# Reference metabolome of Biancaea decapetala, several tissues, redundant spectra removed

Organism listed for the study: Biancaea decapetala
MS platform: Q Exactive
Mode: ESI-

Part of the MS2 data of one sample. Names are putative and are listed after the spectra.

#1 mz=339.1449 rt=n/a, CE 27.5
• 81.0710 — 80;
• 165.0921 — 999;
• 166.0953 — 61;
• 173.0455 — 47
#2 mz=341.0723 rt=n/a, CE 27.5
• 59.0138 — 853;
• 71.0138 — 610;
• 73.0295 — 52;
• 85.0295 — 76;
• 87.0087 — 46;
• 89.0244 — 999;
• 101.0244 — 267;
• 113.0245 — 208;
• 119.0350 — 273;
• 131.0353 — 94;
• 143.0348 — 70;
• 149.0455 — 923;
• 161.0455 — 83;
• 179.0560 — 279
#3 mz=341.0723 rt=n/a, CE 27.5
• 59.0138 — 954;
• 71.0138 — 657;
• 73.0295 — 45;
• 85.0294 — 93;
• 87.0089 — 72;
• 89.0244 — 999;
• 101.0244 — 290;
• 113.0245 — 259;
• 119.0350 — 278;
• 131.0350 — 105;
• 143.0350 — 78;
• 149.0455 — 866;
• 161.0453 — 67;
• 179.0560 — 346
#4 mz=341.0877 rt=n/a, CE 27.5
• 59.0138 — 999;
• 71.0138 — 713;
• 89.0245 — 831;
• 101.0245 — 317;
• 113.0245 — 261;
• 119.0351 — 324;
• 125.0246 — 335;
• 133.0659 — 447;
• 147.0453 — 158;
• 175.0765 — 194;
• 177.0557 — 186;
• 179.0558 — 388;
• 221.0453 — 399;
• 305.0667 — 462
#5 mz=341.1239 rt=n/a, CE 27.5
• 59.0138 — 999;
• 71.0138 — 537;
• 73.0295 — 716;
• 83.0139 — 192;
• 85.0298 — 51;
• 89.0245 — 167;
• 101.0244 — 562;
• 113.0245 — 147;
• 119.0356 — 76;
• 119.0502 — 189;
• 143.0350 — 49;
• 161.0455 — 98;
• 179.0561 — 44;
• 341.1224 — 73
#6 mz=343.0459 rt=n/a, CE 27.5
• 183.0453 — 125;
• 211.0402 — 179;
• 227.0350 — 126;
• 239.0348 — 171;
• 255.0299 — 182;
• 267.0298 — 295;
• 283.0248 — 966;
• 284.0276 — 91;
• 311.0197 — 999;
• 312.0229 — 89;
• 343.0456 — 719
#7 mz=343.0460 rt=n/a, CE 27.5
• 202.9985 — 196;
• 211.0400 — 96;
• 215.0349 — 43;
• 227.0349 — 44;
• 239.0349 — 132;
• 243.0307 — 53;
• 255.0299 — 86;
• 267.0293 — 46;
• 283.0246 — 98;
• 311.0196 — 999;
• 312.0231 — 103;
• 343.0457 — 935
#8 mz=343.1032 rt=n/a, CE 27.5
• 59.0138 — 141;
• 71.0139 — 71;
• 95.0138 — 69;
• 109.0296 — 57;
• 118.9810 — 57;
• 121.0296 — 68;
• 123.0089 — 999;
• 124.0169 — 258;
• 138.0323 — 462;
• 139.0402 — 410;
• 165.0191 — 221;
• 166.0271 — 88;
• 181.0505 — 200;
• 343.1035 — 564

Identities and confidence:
1 (339.1449): Likely formula C17H24O7 ([M-H]-, ion C17H23O7-). Likely class: Organooxygen compounds.
Peaks:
  m/z 81.0710 C6H9-
  m/z 165.0921 C10H13O2-
  m/z 173.0455 C7H9O5-
2 (341.0723): Formula only (level 4): C10H16O10, [M+HCOO]-.
Peaks:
  m/z 59.0138 C2H3O2-
  m/z 71.0138 C3H3O2-
  m/z 73.0295 C3H5O2-
  m/z 85.0295 C4H5O2-
  m/z 87.0087 C3H3O3-
  m/z 89.0244 C3H5O3-
  m/z 101.0244 C4H5O3-
  m/z 113.0245 C5H5O3-
  m/z 119.0350 C4H7O4-
  m/z 131.0353 C5H7O4-
  m/z 143.0348 C6H7O4-
  m/z 149.0455 C5H9O5-
  m/z 161.0455 C6H9O5-
  m/z 179.0560 C6H11O6-
3 (341.0723): Ion C11H17O12-; neutral C10H16O10, RDBE 3; structure open.
Peaks:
  m/z 59.0138 C2H3O2-
  m/z 71.0138 C3H3O2-
  m/z 73.0295 C3H5O2-
  m/z 85.0294 C4H5O2-
  m/z 87.0089 C3H3O3-
  m/z 89.0244 C3H5O3-
  m/z 101.0244 C4H5O3-
  m/z 113.0245 C5H5O3-
  m/z 119.0350 C4H7O4-
  m/z 131.0350 C5H7O4-
  m/z 143.0350 C6H7O4-
  m/z 149.0455 C5H9O5-
  m/z 161.0453 C6H9O5-
  m/z 179.0560 C6H11O6-
4 (341.0877): Likely formula C15H18O9 ([M-H]-, ion C15H17O9-).
Peaks:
  m/z 59.0138 C2H3O2-
  m/z 71.0138 C3H3O2-
  m/z 89.0245 C3H5O3-
  m/z 101.0245 C4H5O3-
  m/z 113.0245 C5H5O3-
  m/z 119.0351 C4H7O4-
  m/z 125.0246 C6H5O3-
  m/z 133.0659 C9H9O-
  m/z 147.0453 C9H7O2-
  m/z 175.0765 C11H11O2-
  m/z 177.0557 C10H9O3-
  m/z 179.0558 C6H11O6-
  m/z 221.0453 C11H9O5-
  m/z 305.0667 C15H13O7- (2 H2O lost)
Candidates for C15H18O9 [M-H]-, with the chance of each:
  0.16 O=C(O)C(=Cc1ccc(O)cc1)OC1OC(CO)C(O)C(O)C1O
  0.84 something else
5 (341.1239): Likely formula C16H22O8 ([M-H]-, ion C16H21O8-). Likely class: Organooxygen compounds.
Peaks:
  m/z 59.0138 C2H3O2-
  m/z 71.0138 C3H3O2-
  m/z 73.0295 C3H5O2-
  m/z 83.0139 C4H3O2-
  m/z 85.0298 C4H5O2-
  m/z 89.0245 C3H5O3-
  m/z 101.0244 C4H5O3-
  m/z 113.0245 C5H5O3-
  m/z 119.0356 C4H7O4-
  m/z 119.0502 C8H7O-
  m/z 143.0350 C6H7O4-
  m/z 161.0455 C6H9O5-
  m/z 179.0561 C6H11O6-
  m/z 341.1224 C16H21O8- precursor
6 (343.0459): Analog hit: 1,3,6,8-tetrahydroxy-2-(methoxymethyl)anthracene-9,10-dione | COCc1c(O)cc2c(c1O)C(=O)c1c(O)cc(O)cc1C2=O | [M-H]- | delta +27.9949 | +CO. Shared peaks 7, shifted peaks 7. So [M-H]- of C17H12O8. Treat the relationship as a lead only.
Peaks:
  m/z 183.0453 C12H7O2-
  m/z 211.0402 C13H7O3-
  m/z 227.0350 C13H7O4-
  m/z 343.0456 C17H11O8- precursor
7 (343.0460): Likely formula C17H12O8 ([M-H]-, ion C17H11O8-).
Peaks:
  m/z 211.0400 C13H7O3-
  m/z 215.0349 C12H7O4-
  m/z 227.0349 C13H7O4-
  m/z 243.0307 C13H7O5-
  m/z 343.0457 C17H11O8- precursor
8 (343.1032): Likely formula C15H20O9 ([M-H]-, ion C15H19O9-).
Peaks:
  m/z 59.0138 C2H3O2-
  m/z 71.0139 C3H3O2-
  m/z 95.0138 C5H3O2-
  m/z 109.0296 C6H5O2-
  m/z 121.0296 C7H5O2-
  m/z 124.0169 C6H4O3-•
  m/z 138.0323 C7H6O3-•
  m/z 139.0402 C7H7O3-
  m/z 165.0191 C8H5O4-
  m/z 181.0505 C9H9O4-
  m/z 343.1035 C15H19O9- precursor
Candidates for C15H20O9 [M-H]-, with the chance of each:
  0.08 COc1cc(OC2OC(COC(C)=O)C(O)C(O)C2O)ccc1O (in silico)
  0.05 COc1cc(O)ccc1OC1OC(COC(C)=O)C(O)C(O)C1O (in silico)
  0.03 COc1cc(OC2OC(CO)C(O)C(O)C2OC(C)=O)ccc1O (in silico)
  0.84 something else
